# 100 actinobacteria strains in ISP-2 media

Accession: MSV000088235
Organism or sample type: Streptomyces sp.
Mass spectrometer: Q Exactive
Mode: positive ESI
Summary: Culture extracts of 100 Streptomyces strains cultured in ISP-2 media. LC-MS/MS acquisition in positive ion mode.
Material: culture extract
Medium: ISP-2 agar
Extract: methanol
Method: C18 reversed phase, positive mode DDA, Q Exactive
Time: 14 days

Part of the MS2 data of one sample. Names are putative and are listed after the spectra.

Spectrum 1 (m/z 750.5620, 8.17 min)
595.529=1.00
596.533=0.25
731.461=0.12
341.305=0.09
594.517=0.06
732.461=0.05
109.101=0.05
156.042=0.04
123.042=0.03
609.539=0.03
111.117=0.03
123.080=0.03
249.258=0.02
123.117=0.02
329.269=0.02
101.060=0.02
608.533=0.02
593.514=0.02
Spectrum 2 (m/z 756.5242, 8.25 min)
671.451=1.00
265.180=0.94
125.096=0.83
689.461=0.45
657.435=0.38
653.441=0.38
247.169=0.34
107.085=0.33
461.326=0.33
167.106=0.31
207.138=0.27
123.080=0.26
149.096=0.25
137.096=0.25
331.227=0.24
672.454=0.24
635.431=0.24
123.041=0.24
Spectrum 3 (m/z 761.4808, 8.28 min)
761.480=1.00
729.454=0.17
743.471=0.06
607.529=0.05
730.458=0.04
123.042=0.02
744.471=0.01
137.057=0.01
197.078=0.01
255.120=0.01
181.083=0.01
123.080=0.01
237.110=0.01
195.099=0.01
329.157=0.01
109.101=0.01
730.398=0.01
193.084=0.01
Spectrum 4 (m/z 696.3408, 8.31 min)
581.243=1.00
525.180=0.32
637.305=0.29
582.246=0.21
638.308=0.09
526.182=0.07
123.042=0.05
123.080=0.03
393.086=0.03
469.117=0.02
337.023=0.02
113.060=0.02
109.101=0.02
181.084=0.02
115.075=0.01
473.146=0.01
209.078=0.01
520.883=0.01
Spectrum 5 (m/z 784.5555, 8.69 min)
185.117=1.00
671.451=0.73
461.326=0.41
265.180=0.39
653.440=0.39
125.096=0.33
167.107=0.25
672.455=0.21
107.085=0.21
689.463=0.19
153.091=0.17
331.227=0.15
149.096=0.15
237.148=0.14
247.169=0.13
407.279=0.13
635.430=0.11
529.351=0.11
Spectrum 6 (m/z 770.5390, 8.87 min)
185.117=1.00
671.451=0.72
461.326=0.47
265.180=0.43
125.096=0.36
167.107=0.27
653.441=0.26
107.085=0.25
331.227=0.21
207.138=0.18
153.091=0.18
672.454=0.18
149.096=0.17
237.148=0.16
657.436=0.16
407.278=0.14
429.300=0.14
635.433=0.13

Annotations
1 (750.5620): Tentative composition C40H81NO9P+. Estimated probability 0.57.
Fragment ions: 109.101 C8H13+ | 341.305 C21H41O3+ | 595.529 C37H71O5+
2 (756.5242): The ion is C41H74NO11+.
Fragment ions: 107.085 C8H11+ | 123.080 C8H11O+ | 125.096 C8H13O+ | 137.096 C9H13O+ | 149.096 C10H13O+ | 167.106 C10H15O2+ | 207.138 C13H19O2+ | 247.169 C16H23O2+ | 265.180 C16H25O3+ | 331.227 C21H31O3+ | 461.326 C28H45O5+ | 653.441 C40H61O7+ | 657.435 C39H61O8+ | 671.451 C40H63O8+ | 689.461 C40H65O9+
3 (761.4808): C41H70NaO11+; most likely C41H70O11 as [M+Na]+. No structure assigned.
Ranked candidates for C41H70O11 [M+Na]+: COC1CC(CC2CCC(C)C(C(C)C(=O)O)O2)OC2(OC(C)(C3CCC(C)(C4OC(C5OC(CO)(OC)C(C)CC5C)CC4C)O3)CC2C)C1C, p=0.06 | COC1CC(CC(O)CCC(C)C=C(C)C(=O)O)OC2(OC(C)(C3CCC(C)(C4OC(C5OC(OC)(OC)C(C)CC5C)CC4C)O3)CC2C)C1C, p=0.04 | COC(=O)C(C)C1OC(CC2CC(OC)C(C)C3(O2)OC(C)(C2CCC(C)(C4OC(C5OC(O)(CO)C(C)CC5C)CC4C)O2)CC3C)CCC1C (in silico), p=0.03 | none of these, p=0.87
Fragment ions: 123.042 C5H8NaO2+ | 123.080 C8H11O+ | 137.057 C6H10NaO2+ | 181.083 C8H14NaO3+ | 197.078 C8H14NaO4+ | 237.110 C11H18NaO4+ | 255.120 C11H20NaO5+ | 729.454 C40H66NaO10+ | 743.471 C41H68NaO10+ | 761.480 precursor
4 (696.3408): Unknown.
5 (784.5555): C43H78NO11+; most likely C43H74O11 as [M+NH4]+. No structure assigned.
Fragment ions: 107.085 C8H11+ | 125.096 C8H13O+ | 149.096 C10H13O+ | 153.091 C9H13O2+ | 167.107 C10H15O2+ | 185.117 C10H17O3+ | 237.148 C14H21O3+ | 247.169 C16H23O2+ | 265.180 C16H25O3+ | 331.227 C21H31O3+ | 407.279 C24H39O5+ | 461.326 C28H45O5+ | 653.440 C40H61O7+ | 671.451 C40H63O8+ | 689.463 C40H65O9+
6 (770.5390): C42H76NO11+; most likely C42H72O11 as [M+NH4]+. No structure assigned.
Fragment ions: 107.085 C8H11+ | 125.096 C8H13O+ | 149.096 C10H13O+ | 153.091 C9H13O2+ | 167.107 C10H15O2+ | 185.117 C10H17O3+ | 207.138 C13H19O2+ | 237.148 C14H21O3+ | 265.180 C16H25O3+ | 331.227 C21H31O3+ | 407.278 C24H39O5+ | 461.326 C28H45O5+ | 635.433 C33H63O11+ | 653.441 C40H61O7+ | 657.436 C39H61O8+ | 671.451 C40H63O8+
